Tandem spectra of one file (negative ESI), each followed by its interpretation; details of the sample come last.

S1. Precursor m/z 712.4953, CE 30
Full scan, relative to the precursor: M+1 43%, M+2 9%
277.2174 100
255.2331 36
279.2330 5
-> [M-H]- of PE 16:0_18:3, C39H72NO8P (rule-based lipid annotation). Double-bond positions are not determined. tR 10.6 min.
Peaks:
279.2330 = C18H31O2-
277.2174 = C18H29O2-
255.2331 = C16H31O2-

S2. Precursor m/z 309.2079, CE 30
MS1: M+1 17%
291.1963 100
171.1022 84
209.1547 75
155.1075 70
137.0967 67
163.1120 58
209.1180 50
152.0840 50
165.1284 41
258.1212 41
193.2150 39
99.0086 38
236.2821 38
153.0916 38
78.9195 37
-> The ion is C18H29O4-. tR 10.6 min.
Peaks:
291.1963 = C18H27O3- loss of H2O
209.1547 = C13H21O2-
209.1180 = C12H17O3-
171.1022 = C9H15O3-
165.1284 = C11H17O-
163.1120 = C11H15O-
155.1075 = C9H15O2-
153.0916 = C9H13O2-
152.0840 = C9H12O2-•
137.0967 = C9H13O-
99.0086 = C4H3O3-

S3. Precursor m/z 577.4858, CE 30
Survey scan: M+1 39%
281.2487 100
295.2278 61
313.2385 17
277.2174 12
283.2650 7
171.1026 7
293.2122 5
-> The ion is C36H65O5-. Likely class: Fatty Acyls. tR 10.7 min.
Peaks:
313.2385 = C18H33O4-
295.2278 = C18H31O3-
293.2122 = C18H29O3-
283.2650 = C18H35O2-
281.2487 = C18H33O2-
277.2174 = C18H29O2-
171.1026 = C9H15O3-

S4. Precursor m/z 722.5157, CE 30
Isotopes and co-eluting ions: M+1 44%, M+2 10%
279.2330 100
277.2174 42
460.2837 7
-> Ion C41H73NO7P-, likely [M-H]- of C41H74NO7P; structure open. Likely class: Glycerophospholipids. tR 10.8 min.
Peaks:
460.2837 = C23H43NO6P-
279.2330 = C18H31O2-
277.2174 = C18H29O2-

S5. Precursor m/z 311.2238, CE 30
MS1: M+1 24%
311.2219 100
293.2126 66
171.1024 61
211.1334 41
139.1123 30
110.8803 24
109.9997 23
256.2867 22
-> The ion is C18H31O4-. Likely class: Fatty Acyls. May be an in-source fragment. tR 10.6 min.
Peaks:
311.2219 = precursor
293.2126 = C18H29O3- loss of H2O
211.1334 = C12H19O3-
171.1024 = C9H15O3-
139.1123 = C9H15O-

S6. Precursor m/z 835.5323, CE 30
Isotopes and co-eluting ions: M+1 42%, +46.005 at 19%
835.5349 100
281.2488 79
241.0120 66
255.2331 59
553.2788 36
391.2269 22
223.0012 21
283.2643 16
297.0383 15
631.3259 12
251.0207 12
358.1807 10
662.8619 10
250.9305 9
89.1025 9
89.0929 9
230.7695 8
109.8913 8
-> [M-H]- of PI 16:0_18:1, C43H81O13P (rule-based lipid annotation). Chain lengths come from the fragments; sn-positions and double-bond positions are open. tR 10.7 min.
Peaks:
835.5349 = precursor
553.2788 = C25H46O11P-
358.1807 = C21H26O5-•
297.0383 = C9H14O9P-
283.2643 = C18H35O2-
281.2488 = C18H33O2-
255.2331 = C16H31O2-
251.0207 = C11H7O7-
241.0120 = C6H10O8P-
223.0012 = C6H8O7P-

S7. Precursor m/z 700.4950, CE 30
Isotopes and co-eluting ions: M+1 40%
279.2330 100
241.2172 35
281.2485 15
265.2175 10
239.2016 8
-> phosphatidylethanolamine; PE 15:0_18:2; C38H72NO8P; [M-H]-. Chain lengths come from the fragments; sn-positions and double-bond positions are open. tR 10.7 min.
Peaks:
281.2485 = C18H33O2-
279.2330 = C18H31O2-
265.2175 = C17H29O2-
241.2172 = C15H29O2-
239.2016 = C15H27O2-

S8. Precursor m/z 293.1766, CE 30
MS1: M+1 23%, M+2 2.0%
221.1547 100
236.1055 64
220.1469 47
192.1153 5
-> Ion C17H25O4-, likely [M-H]- of C17H26O4; structure open. tR 10.6 min.
Peaks:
236.1055 = C13H16O4-•
221.1547 = C14H21O2- loss of C3H4O2
220.1469 = C14H20O2-•
Possible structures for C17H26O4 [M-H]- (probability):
CC(C)(C)C1=CC(O)(CCC(=O)O)C=C(C(C)(C)C)C1=O: 0.36
CCOC(=O)C1=CC(O)(C(C)(C)C)C(=O)C(C(C)(C)C)=C1: 0.04
(3,5-ditert-butyl-4-hydroxyphenyl) 3-hydroxypropanoate, CC(C)(C)c1cc(OC(=O)CCO)cc(C(C)(C)C)c1O: 0.04
other: 0.56

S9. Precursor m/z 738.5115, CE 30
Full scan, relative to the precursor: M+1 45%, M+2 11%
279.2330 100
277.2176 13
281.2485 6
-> Level 3: PE 18:2_18:2 | C41H74NO8P | [M-H]-. Chain lengths come from the fragments; sn-positions and double-bond positions are open. tR 10.7 min.
Peaks:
281.2485 = C18H33O2-
279.2330 = C18H31O2-
277.2176 = C18H29O2-

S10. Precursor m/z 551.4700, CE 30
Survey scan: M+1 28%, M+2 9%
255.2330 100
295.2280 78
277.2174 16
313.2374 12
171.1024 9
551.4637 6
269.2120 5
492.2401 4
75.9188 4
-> The ion is C34H63O5-. tR 10.6 min.
Peaks:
551.4637 = precursor
313.2374 = C18H33O4-
295.2280 = C18H31O3-
277.2174 = C18H29O2-
269.2120 = C16H29O3-
255.2330 = C16H31O2-
171.1024 = C9H15O3-

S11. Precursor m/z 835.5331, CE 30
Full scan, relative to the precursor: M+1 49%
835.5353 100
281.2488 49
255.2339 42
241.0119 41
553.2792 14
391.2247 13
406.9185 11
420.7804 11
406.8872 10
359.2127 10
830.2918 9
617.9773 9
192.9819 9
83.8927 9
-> Lipid: PI 16:0_18:1 (C43H81O13P, [M-H]-). Chain lengths come from the fragments; sn-positions and double-bond positions are open. tR 10.8 min.
Peaks:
835.5353 = precursor
553.2792 = C25H46O11P-
391.2247 = C19H36O6P-
281.2488 = C18H33O2-
255.2339 = C16H31O2-
241.0119 = C6H10O8P-

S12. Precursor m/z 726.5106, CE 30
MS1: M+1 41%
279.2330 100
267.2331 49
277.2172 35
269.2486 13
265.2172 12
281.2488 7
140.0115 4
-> PE 17:1_18:2, C40H74NO8P, [M-H]-; phosphatidylethanolamine by its class-specific fragments. tR 10.6 min.
Peaks:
281.2488 = C18H33O2-
279.2330 = C18H31O2-
277.2172 = C18H29O2-
269.2486 = C17H33O2-
267.2331 = C17H31O2-
265.2172 = C17H29O2-
140.0115 = C2H7NO4P-

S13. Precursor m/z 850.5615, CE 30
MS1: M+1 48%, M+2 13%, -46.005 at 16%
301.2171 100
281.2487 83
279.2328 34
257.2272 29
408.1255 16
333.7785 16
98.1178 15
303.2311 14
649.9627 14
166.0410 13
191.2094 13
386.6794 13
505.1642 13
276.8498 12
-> The ion is C47H81NO10P-. Likely class: Glycerophospholipids. tR 10.6 min.
Peaks:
303.2311 = C20H31O2-
301.2171 = C20H29O2-
281.2487 = C18H33O2-
279.2328 = C18H31O2-
257.2272 = C19H29-

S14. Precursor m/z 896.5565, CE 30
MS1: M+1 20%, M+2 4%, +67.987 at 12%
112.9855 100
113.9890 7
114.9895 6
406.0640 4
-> Not annotated. tR 10.7 min.

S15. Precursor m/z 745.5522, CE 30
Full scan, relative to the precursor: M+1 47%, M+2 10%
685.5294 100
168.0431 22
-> [M+HCOO]- of SM 34:2;O2, C39H77N2O6P (rule-based lipid annotation). Only the total of carbons and double bonds is known. tR 10.8 min.
Peaks:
685.5294 = C38H74N2O6P- loss of C2H4O2
168.0431 = C4H11NO4P-

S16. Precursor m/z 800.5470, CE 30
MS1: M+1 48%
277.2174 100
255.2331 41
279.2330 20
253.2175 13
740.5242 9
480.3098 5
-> Lipid: PC 16:0_18:3 (C42H78NO8P, [M+HCOO]-). tR 10.7 min.
Peaks:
740.5242 = C41H75NO8P- loss of C2H4O2
480.3098 = C23H47NO7P-
279.2330 = C18H31O2-
277.2174 = C18H29O2-
255.2331 = C16H31O2-
253.2175 = C16H29O2-

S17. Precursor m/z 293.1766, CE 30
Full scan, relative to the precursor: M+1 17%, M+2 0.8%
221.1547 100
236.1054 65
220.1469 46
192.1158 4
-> Ion C17H25O4-, likely [M-H]- of C17H26O4; structure open. tR 10.8 min.
Peaks:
236.1054 = C13H16O4-•
221.1547 = C14H21O2- loss of C3H4O2
220.1469 = C14H20O2-•
Possible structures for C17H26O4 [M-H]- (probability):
CC(C)(C)C1=CC(O)(CCC(=O)O)C=C(C(C)(C)C)C1=O: 0.36
CCOC(=O)C1=CC(O)(C(C)(C)C)C(=O)C(C(C)(C)C)=C1: 0.04
(3,5-ditert-butyl-4-hydroxyphenyl) 3-hydroxypropanoate, CC(C)(C)c1cc(OC(=O)CCO)cc(C(C)(C)C)c1O: 0.04
other: 0.56

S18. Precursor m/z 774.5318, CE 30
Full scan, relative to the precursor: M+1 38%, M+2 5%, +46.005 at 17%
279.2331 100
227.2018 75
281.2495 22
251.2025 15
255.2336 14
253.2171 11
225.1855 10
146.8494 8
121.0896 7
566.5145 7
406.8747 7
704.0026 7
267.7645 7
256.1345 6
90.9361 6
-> Ion C41H77NO10P-, likely [M+HCOO]- of C40H76NO8P; structure open. Likely class: Glycerophospholipids. tR 10.7 min.
Peaks:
566.5145 = C35H68NO4-
281.2495 = C18H33O2-
279.2331 = C18H31O2-
256.1345 = C16H18NO2-
255.2336 = C16H31O2-
253.2171 = C16H29O2-
251.2025 = C16H27O2-
227.2018 = C14H27O2-
225.1855 = C14H25O2-

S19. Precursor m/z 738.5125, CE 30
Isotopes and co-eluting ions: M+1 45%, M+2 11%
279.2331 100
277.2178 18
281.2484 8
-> Level 3: PE 18:2_18:2 | C41H74NO8P | [M-H]-. tR 10.6 min.
Peaks:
281.2484 = C18H33O2-
279.2331 = C18H31O2-
277.2178 = C18H29O2-

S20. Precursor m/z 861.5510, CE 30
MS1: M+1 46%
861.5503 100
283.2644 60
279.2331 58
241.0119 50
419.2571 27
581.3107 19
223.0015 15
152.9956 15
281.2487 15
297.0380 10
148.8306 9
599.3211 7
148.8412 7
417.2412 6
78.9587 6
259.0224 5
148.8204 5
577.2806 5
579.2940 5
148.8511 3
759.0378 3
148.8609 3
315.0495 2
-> Fragments are those of a phosphatidylinositol. Mass fits PI 18:0_18:2, C45H83O13P, as [M-H]-. tR 10.6 min.
Peaks:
861.5503 = precursor
599.3211 = C27H52O12P-
581.3107 = C27H50O11P-
579.2940 = C27H48O11P-
577.2806 = C27H46O11P-
297.0380 = C9H14O9P-
283.2644 = C18H35O2-
281.2487 = C18H33O2-
279.2331 = C18H31O2-
259.0224 = C6H12O9P-
241.0119 = C6H10O8P-
223.0015 = C6H8O7P-
152.9956 = C3H6O5P-
78.9587 = O3P-

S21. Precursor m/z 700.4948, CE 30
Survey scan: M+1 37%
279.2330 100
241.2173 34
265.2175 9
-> [M-H]- of PE 15:0_18:2, C38H72NO8P (rule-based lipid annotation). Chain lengths come from the fragments; sn-positions and double-bond positions are open. tR 10.6 min.
Peaks:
279.2330 = C18H31O2-
265.2175 = C17H29O2-
241.2173 = C15H29O2-

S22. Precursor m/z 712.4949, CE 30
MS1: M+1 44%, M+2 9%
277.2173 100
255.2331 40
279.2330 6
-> phosphatidylethanolamine; PE 16:0_18:3; C39H72NO8P; [M-H]-. Chain lengths come from the fragments; sn-positions and double-bond positions are open. tR 10.8 min.
Peaks:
279.2330 = C18H31O2-
277.2173 = C18H29O2-
255.2331 = C16H31O2-

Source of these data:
Organism or sample type: Helicoverpa armigera
Acquired on: Thermo Fusion Tribrid Orbitrap
Preparation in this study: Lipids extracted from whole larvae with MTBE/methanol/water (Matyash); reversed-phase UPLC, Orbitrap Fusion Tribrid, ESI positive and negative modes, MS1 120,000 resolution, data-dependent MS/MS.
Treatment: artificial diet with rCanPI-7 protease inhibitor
Medium: artificial diet
Method: negative mode
Time: late response (48 h)
Material: whole larvae
Dataset: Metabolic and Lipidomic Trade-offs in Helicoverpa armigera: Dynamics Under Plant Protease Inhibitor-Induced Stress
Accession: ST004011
